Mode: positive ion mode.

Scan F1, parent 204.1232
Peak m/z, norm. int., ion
86.0964, 100, C5H12N+
87.0997, 6, 
102.0551, 3, 
132.1019, 7, C6H14NO2+ (C3H4O2 lost)
146.0602, 14, 
158.1175, 69, C8H16NO2+ (CH2O2 lost)
159.1208, 9, 
188.0707, 18, 
-> Composition C9H18NO4+; not identified further. Likely class: Carboxylic acids and derivatives. RT 1.9 min.

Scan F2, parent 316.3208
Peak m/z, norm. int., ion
57.0703, 7, C4H9+
67.0550, 2, C5H7+
70.0653, 5, 
71.0858, 5, C5H11+
85.1012, 3, C6H13+
88.0757, 13, 
93.0708, 3, C7H9+
106.0863, 30, 
131.0858, 3, 
316.3206, 100, C19H42NO2+ precursor
-> Composition C19H42NO2+; not identified further. Likely class: Fatty Acyls. RT 3.3 min.

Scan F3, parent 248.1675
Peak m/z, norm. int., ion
61.0110, 29, C2H5S+
69.0701, 30, C5H9+
93.0698, 12, C7H9+
97.0648, 12, C6H9O+
107.0868, 14, C8H11+
135.1169, 67, C10H15+
153.1274, 85, C10H17O+ (C2H9NOS lost)
171.1380, 19, C10H19O2+ (C2H7NS lost)
231.1411, 100, C12H23O2S+ (NH3 lost)
232.1442, 19, 
-> Composition C12H26NO2S+; not identified further. RT 2.4 min.

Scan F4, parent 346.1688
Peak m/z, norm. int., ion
136.0635, 4, 
179.1209, 3, 
179.1431, 100, C12H19O+
180.1463, 13, 
255.1780, 4, 
346.1683, 15, C16H28NO5S+ precursor
-> Composition C16H28NO5S+; not identified further. RT 2.8 min.

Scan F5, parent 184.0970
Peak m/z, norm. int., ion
81.0700, 20, C6H9+
83.0856, 19, C6H11+
84.9606, 8, 
85.0284, 7, C4H5O2+ (C5H9NO lost)
109.0648, 100, C7H9O+ (C2H5NO2 lost)
110.0695, 9, 
126.0550, 3, 
162.0074, 4, 
-> Composition C9H14NO3+; not identified further. Likely class: Carboxylic acids and derivatives. RT 1.8 min.

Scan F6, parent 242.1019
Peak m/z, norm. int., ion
150.0569, 7, 
166.0863, 64, C9H12NO2+ (C2H4O3 lost)
167.0925, 8, 
168.0654, 79, C8H10NO3+ (C3H6O2 lost)
169.0711, 9, 
182.0813, 100, C9H12NO3+ (C2H4O2 lost)
183.0850, 14, 
210.0765, 23, C10H12NO4+ (CH4O lost)
224.0919, 12, C11H14NO4+ (H2O lost)
242.1018, 27, C11H16NO5+ precursor
-> Composition C11H16NO5+; not identified further. RT 2.2 min.

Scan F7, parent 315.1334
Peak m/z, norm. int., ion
85.0284, 34, C4H5O2+
210.0946, 21, 
227.1177, 100, C14H15N2O+ (C3H4O3 lost)
241.0973, 19, C14H13N2O2+ (C3H6O2 lost)
255.1121, 77, C15H15N2O2+ (C2H4O2 lost)
269.1278, 83, C16H17N2O2+ (CH2O2 lost)
283.1066, 24, C16H15N2O3+ (CH4O lost)
287.1382, 47, C16H19N2O3+ (CO lost)
297.1222, 55, C17H17N2O3+ (H2O lost)
315.1324, 25, C17H19N2O4+ precursor
-> Likely formula C17H18N2O4 ([M+H]+, ion C17H19N2O4+). RT 2.5 min.
Structure candidates for C17H18N2O4 [M+H]+, most likely first: C=CC1=C(C)C(=O)NC1=Cc1[nH]c(C=O)c(CCC(=O)O)c1C, p=18%; C=CC1=C(C)C(=Cc2[nH]c(C=O)c(CCC(=O)O)c2C)NC1=O, p=9%; other, p=73%

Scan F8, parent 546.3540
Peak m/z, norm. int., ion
57.0703, 10, C4H9+
71.0858, 10, C5H11+
86.0965, 43, C5H12N+
104.1070, 68, C5H14NO+
146.9819, 100, C2H5NaO4P+
184.0735, 18, 
341.3049, 30, C21H41O3+
487.2798, 44, C23H45NaO7P+ (C3H9N lost)
488.2834, 14, 
546.3538, 21, C26H54NNaO7P+ precursor
-> Composition C26H54NNaO7P+; not identified further. Likely class: Glycerophospholipids. RT 4.2 min.

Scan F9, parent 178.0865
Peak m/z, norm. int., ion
58.0656, 36, C3H8N+
88.0215, 12, 
91.0542, 28, C7H7+ (C3H5NO2 lost)
118.0650, 13, C8H8N+ (C2H4O2 lost)
119.0493, 77, C8H7O+ (C2H5NO lost)
135.0682, 12, C8H9NO+•
146.0600, 10, C9H8NO+ (CH4O lost)
148.0758, 46, C9H10NO+ (CH2O lost)
155.9746, 13, 
178.0866, 100, C10H12NO2+ precursor
-> Composition C10H12NO2+; not identified further. RT 2.7 min.

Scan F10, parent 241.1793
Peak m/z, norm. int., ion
71.0493, 26, C4H7O+
107.0866, 16, C8H11+
109.1025, 18, 
125.0963, 21, C8H13O+
135.1186, 17, 
137.0962, 22, C9H13O+
181.0861, 21, 
205.1587, 41, C14H21O+ (2 H2O lost)
223.1692, 100, C14H23O2+ (H2O lost)
224.1760, 22, 
-> Likely formula C14H24O3 ([M+H]+, ion C14H25O3+). RT 2.4 min.

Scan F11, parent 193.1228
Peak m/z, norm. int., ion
58.0656, 34, 
91.0542, 37, C7H7+
93.0699, 53, C7H9+
105.0701, 31, C8H9+ (C4H8O2 lost)
107.9599, 92, 
109.9588, 90, 
119.0858, 33, C9H11+ (C3H6O2 lost)
133.1014, 94, C10H13+ (C2H4O2 lost)
135.0443, 100, C8H7O2+ (C4H10 lost)
175.1119, 24, C12H15O+ (H2O lost)
-> Composition C12H17O2+; not identified further. RT 4.0 min.

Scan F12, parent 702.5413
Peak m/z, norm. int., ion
69.0702, 6, C5H9+
81.0701, 6, C6H9+
86.0965, 11, C5H12N+
95.0856, 6, C7H11+
125.0003, 5, C2H6O4P+
184.0736, 100, C5H15NO4P+
185.0773, 7, 
339.2894, 28, C21H39O3+
340.2921, 6, 
364.2682, 6, 
-> Composition C39H77NO7P+; not identified further. Likely class: Glycerophospholipids. RT 4.6 min.

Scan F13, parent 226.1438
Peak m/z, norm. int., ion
67.0545, 9, C5H7+
69.0702, 9, C5H9+
76.0395, 34, C2H6NO2+
81.0700, 11, C6H9+
109.1013, 100, C8H13+
110.1045, 9, 
123.1169, 32, C9H15+
151.1120, 9, C10H15O+ (C2H5NO2 lost)
180.1385, 14, C11H18NO+ (CH2O2 lost)
226.1434, 14, C12H20NO3+ precursor
-> Composition C12H20NO3+; not identified further. Likely class: Carboxylic acids and derivatives. RT 1.8 min.

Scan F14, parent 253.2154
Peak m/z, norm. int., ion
69.0702, 16, C5H9+
83.0856, 13, C6H11+
95.0857, 13, C7H11+
113.0597, 14, C6H9O2+
127.0756, 22, C7H11O2+
135.1170, 15, C10H15+
141.0913, 100, C8H13O2+
193.1226, 54, 
197.1541, 32, C12H21O2+ (C4H8 lost)
253.2158, 21, C16H29O2+ precursor
-> Composition C16H29O2+; not identified further. RT 3.2 min.

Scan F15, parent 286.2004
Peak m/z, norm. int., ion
60.0816, 12, C3H10N+
84.9601, 3, 
85.0284, 100, C4H5O2+
86.0323, 4, 
125.0968, 6, C8H13O+
152.0726, 11, 
227.1266, 3, 
286.2006, 36, C15H28NO4+ precursor
-> [M+H]+ of CAR 8:1, C15H27NO4 (rule-based lipid annotation). Double-bond position and branching are not determined. RT 2.2 min.

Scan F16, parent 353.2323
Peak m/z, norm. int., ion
71.0857, 100, C5H11+
99.0804, 87, C6H11O+
105.0697, 23, C8H9+
117.0699, 34, C9H9+
131.0857, 25, C10H11+
157.1012, 36, C12H13+
183.1169, 24, C14H15+
185.0966, 28, C13H13O+
203.1069, 30, 
317.2097, 24, C20H29O3+ (2 H2O lost)
-> Likely formula C20H32O5 ([M+H]+, ion C20H33O5+). RT 2.5 min.
Structure candidates for C20H32O5 [M+H]+, most likely first: 13,14-dihydro-15-keto Prostaglandin E2, CCCCCC(=O)CCC1C(O)CC(=O)C1CC=CCCCC(=O)O, p=30%; other, p=70%

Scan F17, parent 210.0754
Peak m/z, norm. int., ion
94.0651, 23, C6H8N+
122.0602, 10, C7H8NO+ (C3H4O3 lost)
124.0758, 20, C7H10NO+ (C3H2O3 lost)
136.0776, 8, 
150.0550, 100, C8H8NO2+ (C2H4O2 lost)
151.0609, 9, 
152.0706, 16, C8H10NO2+ (C2H2O2 lost)
164.0704, 63, C9H10NO2+ (CH2O2 lost)
166.0864, 8, C9H12NO2+ (CO2 lost)
192.0655, 14, C10H10NO3+ (H2O lost)
-> Composition C10H12NO4+; not identified further. RT 1.9 min.

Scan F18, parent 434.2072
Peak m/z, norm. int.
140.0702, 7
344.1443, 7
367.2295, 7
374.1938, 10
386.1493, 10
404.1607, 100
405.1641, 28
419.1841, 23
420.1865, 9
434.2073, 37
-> Unknown. RT 4.2 min.

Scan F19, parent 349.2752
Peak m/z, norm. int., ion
81.0708, 11, C6H9+
91.0551, 11, C7H7+
93.0708, 11, C7H9+
121.1029, 11, 
123.0807, 25, C8H11O+
137.0476, 11, 
179.1430, 30, C12H19O+
195.1154, 12, 
293.2103, 17, C18H29O3+ (C4H8 lost)
349.2739, 100, C22H37O3+ precursor
-> Best ion formula, uncertain: C22H37O3+. RT 4.4 min.
Structure candidates for C22H36O3 [M+H]+, most likely first: CC1=CCC2C(C)(C)CCCC2(C)C12CCC(C)(CC1OC1CO)O2, p=20%; other, p=80%

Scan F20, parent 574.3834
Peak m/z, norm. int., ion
86.0964, 17, C5H12N+
104.1070, 100, C5H14NO+
105.1103, 6, 
146.9818, 16, C2H5NaO4P+
369.3361, 5, C23H45O3+
515.3113, 26, C25H49NaO7P+ (C3H9N lost)
516.3146, 9, 
574.3839, 8, C28H58NNaO7P+ precursor
-> Likely formula C28H58NO7P ([M+Na]+, ion C28H58NNaO7P+). Likely class: Glycerophospholipids. RT 4.9 min.

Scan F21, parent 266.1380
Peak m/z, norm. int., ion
60.0816, 6, C3H10N+
85.0285, 100, C4H5O2+
86.0327, 4, 
98.9852, 12, 
105.0348, 5, 
140.9949, 43, 
168.9896, 41, 
207.0656, 18, C11H11O4+ (C3H9N lost)
266.1381, 36, C14H20NO4+ precursor
-> Composition C14H20NO4+; not identified further. RT 1.7 min.

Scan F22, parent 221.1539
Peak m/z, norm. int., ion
79.0544, 43, C6H7+
93.0699, 53, C7H9+
105.0699, 50, C8H9+
107.0855, 59, C8H11+
119.0857, 97, C9H11+
121.1013, 45, C9H13+
133.1014, 46, C10H13+ (C4H8O2 lost)
161.1324, 100, C12H17+ (C2H4O2 lost)
203.1434, 50, C14H19O+ (H2O lost)
221.1535, 59, C14H21O2+ precursor
-> Composition C14H21O2+; not identified further. RT 3.7 min.

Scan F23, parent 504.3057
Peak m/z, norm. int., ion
86.0964, 18, C5H12N+
120.9662, 18, 
145.9995, 8, C4H5NO3P+
195.0040, 13, 
341.3055, 27, C21H41O3+
342.3150, 10, 
443.2534, 28, C21H41NaO6P+ (C2H7NO lost)
444.2613, 6, 
461.2648, 100, C21H43NaO7P+ (C2H5N lost)
462.2680, 31, 
-> [M+Na]+ of LPE 18:0, C23H48NO7P. RT 4.2 min.

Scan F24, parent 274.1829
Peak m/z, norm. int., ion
81.0700, 40, C6H9+
95.0854, 38, C7H11+
119.0856, 15, C9H11+
133.1030, 12, 
135.1170, 16, C10H15+
137.1326, 100, C10H17+
138.1360, 16, 
161.1324, 51, C12H17+
179.1457, 38, 
257.1563, 15, C14H25O2S+ (NH3 lost)
-> Composition C14H28NO2S+; not identified further. RT 2.6 min.

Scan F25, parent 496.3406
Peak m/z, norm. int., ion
60.0812, 5, C3H10N+
86.0965, 17, C5H12N+
104.1071, 78, C5H14NO+
105.1104, 4, 
125.0000, 6, C2H6O4P+
184.0736, 100, C5H15NO4P+
185.0773, 6, 
355.3207, 6, C22H43O3+
478.3297, 5, C24H49NO6P+ (H2O lost)
496.3403, 12, C24H51NO7P+ precursor
-> Composition C24H51NO7P+; not identified further. Likely class: Glycerophospholipids. RT 4.4 min.

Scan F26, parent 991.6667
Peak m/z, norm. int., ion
60.0812, 4, 
86.0965, 14, C5H12N+
104.1070, 98, C5H14NO+
105.1103, 5, 
125.0000, 4, 
184.0735, 100, C5H15NO4P+
185.0770, 5, 
478.3296, 7, 
496.3402, 39, 
497.3438, 10, 
-> Composition C48H101N2O14P2+; not identified further. Likely class: Glycerophospholipids. RT 3.7 min.

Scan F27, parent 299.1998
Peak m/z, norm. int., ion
81.0700, 4, C6H9+
95.0855, 6, C7H11+
121.1012, 4, C9H13+
131.0857, 4, C10H11+
145.1013, 59, C11H13+
146.1047, 8, 
267.1125, 5, 
280.2627, 22, 
281.2661, 9, 
299.1998, 100, C20H27O2+ precursor
-> Composition C20H27O2+; not identified further. RT 3.0 min.
Structure candidates, most likely first: CC(C)(O)c1ccc2c(c1)CCC1C(C)(C(=O)O)CCCC21C as [M+H-H2O]+, p=24%; C=CCc1ccc2c(c1)CCC1C(C)(C(=O)O)CCCC21C as [M+H]+, p=5%; 3,4-didehydroretinoic acid, CC(C=CC1=C(C)C=CCC1(C)C)=CC=CC(C)=CC(=O)O as [M+H]+, p=4%; other, p=67%

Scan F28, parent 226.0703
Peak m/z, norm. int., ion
94.0651, 6, C6H8N+
109.1012, 12, 
123.1181, 5, 
138.0552, 11, C7H8NO2+ (C3H4O3 lost)
162.0550, 12, C9H8NO2+ (CH2O2 + H2O lost)
166.0498, 100, C8H8NO3+ (C2H4O2 lost)
167.0533, 12, 
180.0655, 33, C9H10NO3+ (CH2O2 lost)
181.0710, 5, 
208.0605, 11, C10H10NO4+ (H2O lost)
-> Likely formula C10H11NO5 ([M+H]+, ion C10H12NO5+). RT 1.9 min.
Structure candidates for C10H11NO5 [M+H]+, most likely first: 2-(4-hydroxyanilino)butanedioic acid, O=C(O)CC(Nc1ccc(O)cc1)C(=O)O, p=21%; other, p=79%

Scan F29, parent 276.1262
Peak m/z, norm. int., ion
93.0698, 23, C7H9+
117.0699, 17, C9H9+
121.0648, 23, C8H9O+
135.0806, 76, C9H11O+
153.0909, 21, C9H13O2+
163.0753, 100, C10H11O2+
164.0792, 13, 
181.0860, 79, C10H13O3+ (C2H9NOS lost)
199.0969, 49, C10H15O4+ (C2H7NS lost)
259.0992, 54, C12H19O4S+ (NH3 lost)
-> Composition C12H22NO4S+; not identified further. RT 1.8 min.

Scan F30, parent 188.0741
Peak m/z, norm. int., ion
57.0703, 10, C4H9+
58.9954, 16, C2H3S+
84.0809, 85, C5H10N+
86.0060, 8, C3H4NS+
86.9900, 16, C3H3OS+
105.0005, 20, C3H5O2S+ (C5H9N lost)
142.0687, 54, C7H12NS+ (CH2O2 lost)
146.0602, 19, 
162.0549, 14, 
188.0741, 100, C8H14NO2S+ precursor
-> Composition C8H14NO2S+; not identified further. Likely class: Carboxylic acids and derivatives. RT 1.5 min.

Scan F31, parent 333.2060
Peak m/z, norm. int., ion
67.0551, 32, C5H7+
81.0706, 27, C6H9+
85.0285, 71, C4H5O2+
93.0708, 33, C7H9+
119.0869, 38, 
131.0873, 28, 
189.1667, 27, 
297.1893, 32, 
315.1945, 81, C20H27O3+ (H2O lost)
333.2062, 100, C20H29O4+ precursor
-> Composition C20H29O4+; not identified further. RT 2.4 min.

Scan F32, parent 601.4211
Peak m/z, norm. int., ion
67.0545, 66, C5H7+
81.0700, 95, C6H9+
91.0542, 73, C7H7+
93.0699, 100, C7H9+
105.0699, 82, C8H9+
107.0856, 64, C8H11+
119.0856, 68, C9H11+
131.0858, 78, C10H11+
133.1015, 71, C10H13+
145.1014, 65, C11H13+
-> Composition C40H57O4+; not identified further. RT 3.7 min.

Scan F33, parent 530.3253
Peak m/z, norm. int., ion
67.0545, 18, C5H7+
79.0544, 10, C6H7+
81.0700, 19, C6H9+
91.0542, 9, C7H7+
93.0699, 16, C7H9+
95.0855, 17, C7H11+
104.1069, 11, C5H14NO+
107.0856, 9, C8H11+
389.3049, 100, C25H41O3+
390.3082, 32, 
-> Composition C27H49NO7P+; not identified further. Likely class: Glycerophospholipids. RT 3.8 min.

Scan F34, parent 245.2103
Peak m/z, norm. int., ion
57.0707, 14, C4H9+
69.0701, 21, C5H9+
71.0863, 16, C5H11+
81.0707, 14, C6H9+
83.0859, 21, C6H11+
95.0854, 21, C7H11+
107.0866, 14, C8H11+
109.1013, 19, C8H13+
124.0871, 100, 
191.1826, 21, 
-> Likely formula C14H28O3 ([M+H]+, ion C14H29O3+). Likely class: Fatty Acyls. RT 3.1 min.

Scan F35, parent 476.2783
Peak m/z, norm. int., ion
67.0545, 22, C5H7+
79.0551, 9, C6H7+
81.0699, 25, C6H9+
93.0699, 16, C7H9+
95.0854, 20, C7H11+
107.0857, 11, C8H11+
109.1024, 7, C8H13+
121.1028, 11, 
335.2574, 100, C21H35O3+
336.2608, 28, 
-> lysophosphatidylethanolamine; LPE 18:3; C23H42NO7P; [M+H]+. RT 3.2 min.

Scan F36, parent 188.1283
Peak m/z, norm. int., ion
67.0546, 4, C5H7+
76.0395, 69, C2H6NO2+
85.1012, 9, C6H13+
95.0855, 100, C7H11+ (C2H7NO3 lost)
96.0888, 10, 
113.0961, 10, C7H13O+ (C2H5NO2 lost)
-> Likely formula C9H17NO3 ([M+H]+, ion C9H18NO3+). Likely class: Carboxylic acids and derivatives. RT 2.2 min.
Structure candidates for C9H17NO3 [M+H]+, most likely first: N-Heptanoylglycine, CCCCCCC(=O)NCC(=O)O, p=47%; 4-methylhexanoylglycine, CCC(C)CCC(=O)NCC(=O)O, p=14%; CC(C)CCCC(=O)NCC(=O)O (in silico), p=4%; other, p=35%

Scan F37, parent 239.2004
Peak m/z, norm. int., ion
57.0703, 40, C4H9+
69.0701, 72, C5H9+
83.0857, 76, C6H11+
95.0855, 66, C7H11+
97.1012, 80, C7H13+
109.1013, 90, C8H13+
123.1169, 78, C9H15+
179.1796, 75, C13H23+ (C2H4O2 lost)
203.1797, 100, C15H23+ (2 H2O lost)
221.1900, 88, C15H25O+ (H2O lost)
-> Composition C15H27O2+; not identified further. RT 4.2 min.

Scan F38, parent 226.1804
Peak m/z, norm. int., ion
69.0702, 32, C5H9+
81.0699, 44, C6H9+
83.0857, 42, C6H11+
95.0855, 37, C7H11+
97.1014, 33, C7H13+
107.0866, 29, C8H11+
163.1483, 41, C12H19+ (CH5NO2 lost)
180.1747, 87, C12H22N+ (CH2O2 lost)
204.0905, 54, 
226.1801, 100, C13H24NO2+ precursor
-> Composition C13H24NO2+; not identified further. RT 2.6 min.

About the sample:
Organism or sample type: Mus musculus
Mass spectrometer: Q-Exactive
Preparation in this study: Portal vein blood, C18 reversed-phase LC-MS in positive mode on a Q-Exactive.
Material: portal vein blood
Medium: high-fat diet
Latitude and longitude as deposited: 32.84 N, 117.26 W
Time: 4 weeks
Treatment: air (control)
Method: C18 reversed-phase, positive mode, Q-Exactive
Genotype: LDLR knockout
Study: Mouse Blood Metabolites
Repository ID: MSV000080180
